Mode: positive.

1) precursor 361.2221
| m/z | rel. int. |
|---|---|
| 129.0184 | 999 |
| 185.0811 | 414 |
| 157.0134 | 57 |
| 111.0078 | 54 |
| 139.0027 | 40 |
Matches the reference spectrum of Tributyl citrate. Formula C18H32O7, ion [M+H]+, structure CCCCOC(=O)CC(O)(CC(=O)OCCCC)C(=O)OCCCC. (Carboxylic acids and derivatives). Observed at 10.5 min.
Peak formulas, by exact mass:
- 185.0811 C9H13O4+
- 157.0134 C6H5O5+
- 129.0184 C5H5O4+
- 111.0078 C5H3O3+

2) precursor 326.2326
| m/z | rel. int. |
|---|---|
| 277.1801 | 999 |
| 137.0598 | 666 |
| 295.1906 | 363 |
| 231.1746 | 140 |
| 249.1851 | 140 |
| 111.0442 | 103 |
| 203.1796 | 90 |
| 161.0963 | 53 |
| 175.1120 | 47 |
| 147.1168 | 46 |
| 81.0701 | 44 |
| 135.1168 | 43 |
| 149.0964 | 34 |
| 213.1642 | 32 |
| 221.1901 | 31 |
Ion formula C18H32NO4+; adduct and structure open. Confidence 1.00. Observed at 10.6 min.
Peak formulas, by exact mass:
- 295.1906 C17H27O4+ loss of CH5N
- 277.1801 C17H25O3+ loss of CH7NO
- 249.1851 C16H25O2+ loss of C2H7NO2
- 231.1746 C16H23O+ loss of C2H9NO3
- 203.1796 C15H23+
- 175.1120 C12H15O+
- 161.0963 C11H13O+
- 147.1168 C11H15+
- 137.0598 C8H9O2+
- 135.1168 C10H15+
- 111.0442 C6H7O2+
- 81.0701 C6H9+

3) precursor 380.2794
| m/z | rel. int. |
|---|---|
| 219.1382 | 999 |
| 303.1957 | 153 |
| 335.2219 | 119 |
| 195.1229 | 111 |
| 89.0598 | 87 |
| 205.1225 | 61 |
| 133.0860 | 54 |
Ion formula C22H38NO4+; adduct and structure open. Confidence 0.98. Observed at 10.7 min.
Peak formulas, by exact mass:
- 335.2219 C20H31O4+ loss of C2H7N
- 303.1957 C19H27O3+ loss of C3H11NO
- 219.1382 C14H19O2+
- 205.1225 C13H17O2+

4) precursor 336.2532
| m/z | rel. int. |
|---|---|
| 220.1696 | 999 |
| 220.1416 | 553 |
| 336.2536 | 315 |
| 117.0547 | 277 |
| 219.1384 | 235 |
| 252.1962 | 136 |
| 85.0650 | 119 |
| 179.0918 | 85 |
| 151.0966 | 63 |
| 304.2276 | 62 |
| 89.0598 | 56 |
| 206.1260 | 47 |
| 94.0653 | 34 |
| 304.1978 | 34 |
Ion formula C20H34NO3+; adduct and structure open. Confidence 0.93. Observed at 10.7 min.
Peak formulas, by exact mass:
- 336.2536 precursor
- 304.2276 C19H30NO2+ loss of CH4O
- 252.1962 C15H26NO2+ loss of C5H8O
- 220.1696 C14H22NO+
- 219.1384 C14H19O2+
- 117.0547 C5H9O3+
- 85.0650 C5H9O+

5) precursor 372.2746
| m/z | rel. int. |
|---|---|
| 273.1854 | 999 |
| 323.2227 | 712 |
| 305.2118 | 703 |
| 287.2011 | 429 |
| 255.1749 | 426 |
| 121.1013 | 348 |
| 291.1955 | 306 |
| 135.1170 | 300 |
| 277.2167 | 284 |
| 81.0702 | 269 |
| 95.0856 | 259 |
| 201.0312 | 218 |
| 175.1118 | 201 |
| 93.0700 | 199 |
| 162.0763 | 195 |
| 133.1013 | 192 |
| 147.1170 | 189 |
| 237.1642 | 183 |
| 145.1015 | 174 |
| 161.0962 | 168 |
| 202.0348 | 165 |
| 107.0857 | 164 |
Likely formula C20H34O5 ([M+NH4]+, ion C20H38NO5+). Confidence 0.99. Observed at 10.5 min.
Peak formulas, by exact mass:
- 323.2227 C19H31O4+ loss of CH7NO
- 305.2118 C19H29O3+ loss of CH9NO2
- 291.1955 C18H27O3+ loss of C2H11NO2
- 287.2011 C19H27O2+ loss of CH11NO3
- 277.2167 C18H29O2+ loss of C2H9NO3
- 273.1854 C18H25O2+ loss of C2H13NO3
- 255.1749 C18H23O+
- 175.1118 C12H15O+
- 162.0763 C6H12NO4+
- 161.0962 C11H13O+
- 147.1170 C11H15+
- 145.1015 C11H13+
- 135.1170 C10H15+
- 133.1013 C10H13+
- 121.1013 C9H13+
- 107.0857 C8H11+
- 95.0856 C7H11+
- 93.0700 C7H9+
- 81.0702 C6H9+

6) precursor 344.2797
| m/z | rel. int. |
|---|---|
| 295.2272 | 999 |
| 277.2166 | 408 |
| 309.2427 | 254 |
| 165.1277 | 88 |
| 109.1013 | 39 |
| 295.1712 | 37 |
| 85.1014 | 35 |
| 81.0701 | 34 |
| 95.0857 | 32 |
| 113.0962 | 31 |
Ion formula C19H38NO4+; adduct and structure open. Class: Fatty Acyls. Confidence 1.00. Observed at 10.5 min.
Peak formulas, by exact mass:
- 309.2427 C19H33O3+ loss of H2O + NH3
- 295.2272 C18H31O3+ loss of CH7NO
- 277.2166 C18H29O2+ loss of CH9NO2
- 165.1277 C11H17O+

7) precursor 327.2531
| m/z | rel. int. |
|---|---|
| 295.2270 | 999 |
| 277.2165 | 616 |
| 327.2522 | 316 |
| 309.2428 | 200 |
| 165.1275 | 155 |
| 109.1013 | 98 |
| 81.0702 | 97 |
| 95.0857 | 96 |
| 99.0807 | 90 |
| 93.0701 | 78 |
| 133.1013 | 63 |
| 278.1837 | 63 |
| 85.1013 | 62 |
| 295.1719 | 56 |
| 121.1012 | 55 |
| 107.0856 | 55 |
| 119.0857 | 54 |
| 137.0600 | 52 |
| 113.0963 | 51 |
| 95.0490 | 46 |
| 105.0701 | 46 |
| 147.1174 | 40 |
Likely formula C19H34O4 ([M+H]+, ion C19H35O4+). Class: Fatty Acyls. Confidence 0.99. Observed at 10.5 min.
Peak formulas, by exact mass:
- 327.2522 precursor
- 309.2428 C19H33O3+ loss of H2O
- 295.2270 C18H31O3+ loss of CH4O
- 277.2165 C18H29O2+ loss of CH6O2
- 165.1275 C11H17O+
- 147.1174 C11H15+
- 137.0600 C8H9O2+
- 133.1013 C10H13+
- 121.1012 C9H13+
- 119.0857 C9H11+
- 113.0963 C7H13O+
- 109.1013 C8H13+
- 107.0856 C8H11+
- 105.0701 C8H9+
- 99.0807 C6H11O+
- 95.0857 C7H11+
- 95.0490 C6H7O+
- 93.0701 C7H9+
- 85.1013 C6H13+
- 81.0702 C6H9+
Possible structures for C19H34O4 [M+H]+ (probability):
- methyl 9,12-dioxooctadecanoate, CCCCCCC(=O)CCC(=O)CCCCCCCC(=O)OC 22%
- methyl 8,11-dioxooctadecanoate, CCCCCCCC(=O)CCC(=O)CCCCCCC(=O)OC 3%
- other 75%

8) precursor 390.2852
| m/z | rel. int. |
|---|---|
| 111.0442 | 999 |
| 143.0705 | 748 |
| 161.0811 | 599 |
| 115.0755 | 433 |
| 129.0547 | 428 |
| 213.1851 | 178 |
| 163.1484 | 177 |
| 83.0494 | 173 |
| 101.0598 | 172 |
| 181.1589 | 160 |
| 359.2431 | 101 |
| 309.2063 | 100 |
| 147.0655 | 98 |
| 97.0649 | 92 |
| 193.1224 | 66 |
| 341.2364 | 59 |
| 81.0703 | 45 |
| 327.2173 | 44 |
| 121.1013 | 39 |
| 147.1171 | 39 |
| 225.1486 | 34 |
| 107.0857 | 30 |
Ion formula C20H40NO6+; adduct and structure open. Class: Fatty Acyls. Confidence 1.00. Observed at 10.6 min.
Peak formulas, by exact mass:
- 359.2431 C19H35O6+ loss of CH5N
- 327.2173 C18H31O5+ loss of C2H9NO
- 309.2063 C18H29O4+ loss of C2H11NO2
- 213.1851 C13H25O2+
- 193.1224 C12H17O2+
- 181.1589 C12H21O+
- 163.1484 C12H19+
- 161.0811 C7H13O4+
- 147.0655 C6H11O4+
- 143.0705 C7H11O3+
- 129.0547 C6H9O3+
- 115.0755 C6H11O2+
- 111.0442 C6H7O2+
- 101.0598 C5H9O2+
- 97.0649 C6H9O+
- 83.0494 C5H7O+
- 81.0703 C6H9+

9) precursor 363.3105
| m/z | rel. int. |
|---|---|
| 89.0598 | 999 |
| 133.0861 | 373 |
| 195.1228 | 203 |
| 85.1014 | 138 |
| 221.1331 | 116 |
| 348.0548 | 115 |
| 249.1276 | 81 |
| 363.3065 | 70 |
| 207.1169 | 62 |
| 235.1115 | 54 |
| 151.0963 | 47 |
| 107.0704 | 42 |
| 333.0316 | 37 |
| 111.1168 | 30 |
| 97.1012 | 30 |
Likely formula C20H42O5 ([M+H]+, ion C20H43O5+). Class: Organooxygen compounds. Confidence 0.94. Observed at 10.7 min.
Peak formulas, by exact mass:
- 195.1228 C8H19O5+
- 151.0963 C6H15O4+
- 107.0704 C4H11O3+
- 85.1014 C6H13+
Possible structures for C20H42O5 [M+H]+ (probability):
- 3,6,9,12-Tetraoxatetracosan-1-ol, CCCCCCCCCCCCOCCOCCOCCOCCO 49%
- 2-[2-[2-[2-(3-methylundecoxy)ethoxy]ethoxy]ethoxy]ethanol, CCCCCCCCC(C)CCOCCOCCOCCOCCO 4%
- other 47%

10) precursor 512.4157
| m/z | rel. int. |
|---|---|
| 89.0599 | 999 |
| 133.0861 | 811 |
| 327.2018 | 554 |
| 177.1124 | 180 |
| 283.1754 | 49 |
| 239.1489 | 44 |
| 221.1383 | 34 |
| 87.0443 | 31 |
Likely formula C26H54O8 ([M+NH4]+, ion C26H58NO8+). Class: Organooxygen compounds. Confidence 0.96. Observed at 10.5 min.
Peak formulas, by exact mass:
- 327.2018 C14H31O8+
- 283.1754 C12H27O7+
- 239.1489 C10H23O6+
- 177.1124 C8H17O4+
- 133.0861 C6H13O3+
- 89.0599 C4H9O2+
Possible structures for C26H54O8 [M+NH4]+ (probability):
- Dodecylheptaglycol, CCCCCCCCCCCCOCCOCCOCCOCCOCCOCCOCCO 30%
- CCCCCCCCCCC(C)OCCOCCOCCOCCOCCOCCOCCO (in silico) 5%
- other 65%

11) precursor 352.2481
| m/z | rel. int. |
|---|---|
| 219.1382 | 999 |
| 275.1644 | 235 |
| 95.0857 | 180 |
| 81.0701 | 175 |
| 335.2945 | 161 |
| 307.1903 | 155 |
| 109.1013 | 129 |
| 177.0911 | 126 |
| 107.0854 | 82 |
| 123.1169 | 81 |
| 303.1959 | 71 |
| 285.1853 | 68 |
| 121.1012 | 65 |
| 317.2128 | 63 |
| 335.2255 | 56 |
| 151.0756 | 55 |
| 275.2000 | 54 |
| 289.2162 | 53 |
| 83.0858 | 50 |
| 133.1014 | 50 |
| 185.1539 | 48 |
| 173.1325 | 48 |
Likely formula C20H30O4 ([M+NH4]+, ion C20H34NO4+). Confidence 0.95. Observed at 10.4 min.
Peak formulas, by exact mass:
- 307.1903 C18H27O4+ loss of C2H7N
- 303.1959 C19H27O3+ loss of CH7NO
- 289.2162 C19H29O2+ loss of CH5NO2
- 285.1853 C19H25O2+ loss of CH9NO2
- 275.2000 C18H27O2+ loss of C2H7NO2
- 275.1644 C17H23O3+ loss of C3H11NO
- 219.1382 C14H19O2+
- 185.1539 C11H21O2+
- 177.0911 C11H13O2+
- 173.1325 C13H17+
- 151.0756 C9H11O2+
- 133.1014 C10H13+
- 123.1169 C9H15+
- 121.1012 C9H13+
- 109.1013 C8H13+
- 107.0854 C8H11+
- 95.0857 C7H11+
- 83.0858 C6H11+
- 81.0701 C6H9+

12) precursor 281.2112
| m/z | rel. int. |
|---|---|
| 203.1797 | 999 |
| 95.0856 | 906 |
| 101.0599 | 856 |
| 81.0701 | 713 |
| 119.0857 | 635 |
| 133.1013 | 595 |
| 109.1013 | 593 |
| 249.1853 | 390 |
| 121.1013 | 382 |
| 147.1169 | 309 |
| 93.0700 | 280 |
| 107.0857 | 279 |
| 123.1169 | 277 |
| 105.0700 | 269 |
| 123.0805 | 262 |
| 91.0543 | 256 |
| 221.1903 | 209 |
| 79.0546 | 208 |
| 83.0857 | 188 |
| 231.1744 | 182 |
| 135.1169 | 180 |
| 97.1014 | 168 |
Ion formula C17H29O3+; adduct and structure open. Confidence 1.00. Observed at 10.5 min.
Peak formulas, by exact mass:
- 249.1853 C16H25O2+ loss of CH4O
- 231.1744 C16H23O+ loss of CH6O2
- 221.1903 C15H25O+ loss of C2H4O2
- 203.1797 C15H23+ loss of C2H6O3
- 147.1169 C11H15+
- 135.1169 C10H15+
- 133.1013 C10H13+
- 123.1169 C9H15+
- 123.0805 C8H11O+
- 121.1013 C9H13+
- 119.0857 C9H11+
- 109.1013 C8H13+
- 107.0857 C8H11+
- 105.0700 C8H9+
- 101.0599 C5H9O2+
- 97.1014 C7H13+
- 95.0856 C7H11+
- 93.0700 C7H9+
- 91.0543 C7H7+
- 83.0857 C6H11+
- 81.0701 C6H9+
- 79.0546 C6H7+

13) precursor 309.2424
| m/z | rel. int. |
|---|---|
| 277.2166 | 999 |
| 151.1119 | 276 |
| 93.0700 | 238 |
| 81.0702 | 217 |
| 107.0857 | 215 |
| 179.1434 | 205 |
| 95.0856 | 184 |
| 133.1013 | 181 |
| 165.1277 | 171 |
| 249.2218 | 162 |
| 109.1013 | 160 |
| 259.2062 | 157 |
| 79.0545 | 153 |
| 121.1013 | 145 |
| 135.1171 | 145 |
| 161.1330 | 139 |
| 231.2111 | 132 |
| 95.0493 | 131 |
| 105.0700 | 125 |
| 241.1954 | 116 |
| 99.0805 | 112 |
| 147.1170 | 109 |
Ion formula C19H33O3+; adduct and structure open. Class: Fatty Acyls. Confidence 1.00. Observed at 10.8 min.
Peak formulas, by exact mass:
- 277.2166 C18H29O2+ loss of CH4O
- 259.2062 C18H27O+ loss of CH6O2
- 249.2218 C17H29O+ loss of C2H4O2
- 241.1954 C18H25+ loss of CH8O3
- 231.2111 C17H27+ loss of C2H6O3
- 179.1434 C12H19O+
- 165.1277 C11H17O+
- 161.1330 C12H17+
- 151.1119 C10H15O+
- 147.1170 C11H15+
- 135.1171 C10H15+
- 133.1013 C10H13+
- 121.1013 C9H13+
- 109.1013 C8H13+
- 107.0857 C8H11+
- 105.0700 C8H9+
- 99.0805 C6H11O+
- 95.0856 C7H11+
- 95.0493 C6H7O+
- 93.0700 C7H9+
- 81.0702 C6H9+
- 79.0545 C6H7+

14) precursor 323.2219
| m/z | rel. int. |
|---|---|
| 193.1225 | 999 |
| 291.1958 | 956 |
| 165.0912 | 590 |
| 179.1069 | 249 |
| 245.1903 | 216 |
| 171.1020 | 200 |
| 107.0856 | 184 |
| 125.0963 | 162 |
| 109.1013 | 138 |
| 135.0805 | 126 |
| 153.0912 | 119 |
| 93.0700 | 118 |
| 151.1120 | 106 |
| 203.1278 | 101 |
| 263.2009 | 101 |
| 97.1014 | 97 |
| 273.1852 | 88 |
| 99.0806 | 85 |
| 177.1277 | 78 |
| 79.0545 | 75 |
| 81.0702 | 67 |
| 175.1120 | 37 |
Ion formula C19H31O4+; adduct and structure open. Confidence 1.00. Observed at 10.6 min.
Peak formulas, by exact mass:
- 291.1958 C18H27O3+ loss of CH4O
- 273.1852 C18H25O2+ loss of CH6O2
- 263.2009 C17H27O2+ loss of C2H4O2
- 245.1903 C17H25O+ loss of C2H6O3
- 203.1278 C10H19O4+
- 193.1225 C12H17O2+
- 179.1069 C11H15O2+
- 177.1277 C12H17O+
- 171.1020 C9H15O3+
- 165.0912 C10H13O2+
- 153.0912 C9H13O2+
- 151.1120 C10H15O+
- 135.0805 C9H11O+
- 125.0963 C8H13O+
- 109.1013 C8H13+
- 107.0856 C8H11+
- 99.0806 C6H11O+
- 97.1014 C7H13+
- 93.0700 C7H9+
- 81.0702 C6H9+
- 79.0545 C6H7+

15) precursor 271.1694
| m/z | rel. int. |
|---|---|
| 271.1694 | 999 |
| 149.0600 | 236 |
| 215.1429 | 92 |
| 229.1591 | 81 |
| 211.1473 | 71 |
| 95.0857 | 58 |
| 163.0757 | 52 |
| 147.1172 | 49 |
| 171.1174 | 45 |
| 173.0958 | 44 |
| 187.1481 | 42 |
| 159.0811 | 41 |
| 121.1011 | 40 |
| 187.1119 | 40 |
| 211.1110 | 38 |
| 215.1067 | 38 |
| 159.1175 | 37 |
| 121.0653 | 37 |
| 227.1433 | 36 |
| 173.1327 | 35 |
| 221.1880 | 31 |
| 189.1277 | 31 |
Ion formula C18H23O2+; adduct and structure open. Confidence 0.99. Observed at 10.6 min.
Peak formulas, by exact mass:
- 271.1694 precursor
- 229.1591 C16H21O+ loss of C2H2O
- 227.1433 C16H19O+ loss of C2H4O
- 215.1429 C15H19O+ loss of C3H4O
- 215.1067 C14H15O2+ loss of C4H8
- 211.1110 C15H15O+ loss of C3H8O
- 189.1277 C13H17O+ loss of C5H6O
- 187.1481 C14H19+ loss of C4H4O2
- 187.1119 C13H15O+ loss of C5H8O
- 173.1327 C13H17+ loss of C5H6O2
- 173.0958 C12H13O+ loss of C6H10O
- 171.1174 C13H15+
- 163.0757 C10H11O2+
- 159.1175 C12H15+
- 159.0811 C11H11O+
- 149.0600 C9H9O2+
- 147.1172 C11H15+
- 121.1011 C9H13+
- 121.0653 C8H9O+
- 95.0857 C7H11+

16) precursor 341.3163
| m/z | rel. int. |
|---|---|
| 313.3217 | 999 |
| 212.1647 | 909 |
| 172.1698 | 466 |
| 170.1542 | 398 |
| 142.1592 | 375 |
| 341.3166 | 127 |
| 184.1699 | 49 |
Ion formula C20H41N2O2+; adduct and structure open. Confidence 1.00. Observed at 10.5 min.
Peak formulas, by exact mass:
- 341.3166 precursor
- 313.3217 C19H41N2O+ loss of CO
- 212.1647 C12H22NO2+
- 184.1699 C11H22NO+
- 172.1698 C10H22NO+
- 170.1542 C10H20NO+
- 142.1592 C9H20N+

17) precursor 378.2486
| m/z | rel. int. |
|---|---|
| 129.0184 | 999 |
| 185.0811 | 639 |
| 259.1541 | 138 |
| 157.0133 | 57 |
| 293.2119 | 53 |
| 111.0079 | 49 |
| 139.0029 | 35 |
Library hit: Tributyl citrate; C18H32O7; [M+NH4]+; CCCCOC(=O)CC(O)(CC(=O)OCCCC)C(=O)OCCCC. Class: Carboxylic acids and derivatives. Observed at 10.5 min.
Peak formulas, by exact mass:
- 259.1541 C13H23O5+
- 185.0811 C9H13O4+
- 157.0133 C6H5O5+
- 129.0184 C5H5O4+
- 111.0079 C5H3O3+

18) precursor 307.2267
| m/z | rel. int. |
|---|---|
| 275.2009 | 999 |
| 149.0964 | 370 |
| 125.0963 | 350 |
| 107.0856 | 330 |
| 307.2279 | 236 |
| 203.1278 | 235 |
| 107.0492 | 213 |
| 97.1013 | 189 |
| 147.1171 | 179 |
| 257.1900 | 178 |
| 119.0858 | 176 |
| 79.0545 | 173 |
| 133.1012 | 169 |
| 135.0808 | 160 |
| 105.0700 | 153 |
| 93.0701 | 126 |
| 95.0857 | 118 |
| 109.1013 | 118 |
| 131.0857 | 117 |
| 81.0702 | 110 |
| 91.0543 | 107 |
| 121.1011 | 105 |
Ion formula C19H31O3+; adduct and structure open. Confidence 1.00. Observed at 10.7 min.
Peak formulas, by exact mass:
- 307.2279 precursor
- 275.2009 C18H27O2+ loss of CH4O
- 257.1900 C18H25O+ loss of CH6O2
- 149.0964 C10H13O+
- 147.1171 C11H15+
- 135.0808 C9H11O+
- 133.1012 C10H13+
- 131.0857 C10H11+
- 125.0963 C8H13O+
- 121.1011 C9H13+
- 119.0858 C9H11+
- 109.1013 C8H13+
- 107.0856 C8H11+
- 107.0492 C7H7O+
- 105.0700 C8H9+
- 97.1013 C7H13+
- 95.0857 C7H11+
- 93.0701 C7H9+
- 91.0543 C7H7+
- 81.0702 C6H9+
- 79.0545 C6H7+

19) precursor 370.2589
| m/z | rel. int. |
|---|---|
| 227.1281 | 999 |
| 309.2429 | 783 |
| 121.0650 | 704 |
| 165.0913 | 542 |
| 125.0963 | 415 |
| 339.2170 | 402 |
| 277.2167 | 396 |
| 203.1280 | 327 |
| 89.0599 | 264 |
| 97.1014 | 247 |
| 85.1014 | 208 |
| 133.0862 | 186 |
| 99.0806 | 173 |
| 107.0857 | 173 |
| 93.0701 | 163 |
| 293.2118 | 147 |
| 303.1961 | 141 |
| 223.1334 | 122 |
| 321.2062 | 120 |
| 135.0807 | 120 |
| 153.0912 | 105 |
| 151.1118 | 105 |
Ion formula C20H36NO5+; adduct and structure open. Confidence 0.98. Observed at 10.6 min.
Peak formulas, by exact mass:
- 339.2170 C19H31O5+ loss of CH5N
- 321.2062 C19H29O4+ loss of CH7NO
- 309.2429 C19H33O3+ loss of CH3NO2
- 303.1961 C19H27O3+ loss of CH9NO2
- 293.2118 C18H29O3+ loss of C2H7NO2
- 277.2167 C18H29O2+ loss of C2H7NO3
- 227.1281 C12H19O4+
- 223.1334 C13H19O3+
- 203.1280 C10H19O4+
- 165.0913 C10H13O2+
- 153.0912 C9H13O2+
- 151.1118 C10H15O+
- 135.0807 C9H11O+
- 125.0963 C8H13O+
- 121.0650 C8H9O+
- 107.0857 C8H11+
- 99.0806 C6H11O+
- 97.1014 C7H13+
- 93.0701 C7H9+
- 85.1014 C6H13+

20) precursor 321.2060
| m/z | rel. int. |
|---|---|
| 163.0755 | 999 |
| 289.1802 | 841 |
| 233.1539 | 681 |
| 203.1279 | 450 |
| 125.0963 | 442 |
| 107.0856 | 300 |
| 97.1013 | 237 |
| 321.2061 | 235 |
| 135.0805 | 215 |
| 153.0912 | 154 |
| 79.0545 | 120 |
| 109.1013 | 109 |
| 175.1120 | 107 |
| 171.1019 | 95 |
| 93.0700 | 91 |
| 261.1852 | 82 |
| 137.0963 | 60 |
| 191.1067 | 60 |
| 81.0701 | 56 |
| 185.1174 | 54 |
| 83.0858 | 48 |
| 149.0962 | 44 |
Likely formula C19H28O4 ([M+H]+, ion C19H29O4+). Confidence 0.98. Observed at 10.7 min.
Peak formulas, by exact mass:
- 321.2061 precursor
- 289.1802 C18H25O3+ loss of CH4O
- 261.1852 C17H25O2+ loss of C2H4O2
- 233.1539 C15H21O2+ loss of C4H8O2
- 203.1279 C10H19O4+
- 191.1067 C12H15O2+
- 185.1174 C10H17O3+
- 175.1120 C12H15O+
- 171.1019 C9H15O3+
- 163.0755 C10H11O2+
- 153.0912 C9H13O2+
- 149.0962 C10H13O+
- 137.0963 C9H13O+
- 135.0805 C9H11O+
- 125.0963 C8H13O+
- 109.1013 C8H13+
- 107.0856 C8H11+
- 97.1013 C7H13+
- 93.0700 C7H9+
- 83.0858 C6H11+
- 81.0701 C6H9+
- 79.0545 C6H7+

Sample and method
Source given for the study: Ocean Environmental Samples
Instrument: Q Exactive
Sample: method: Q Exactive LC-MS
Project: 220420 PlumesBlooms EnvMetabOrbi
Tags: Ocean
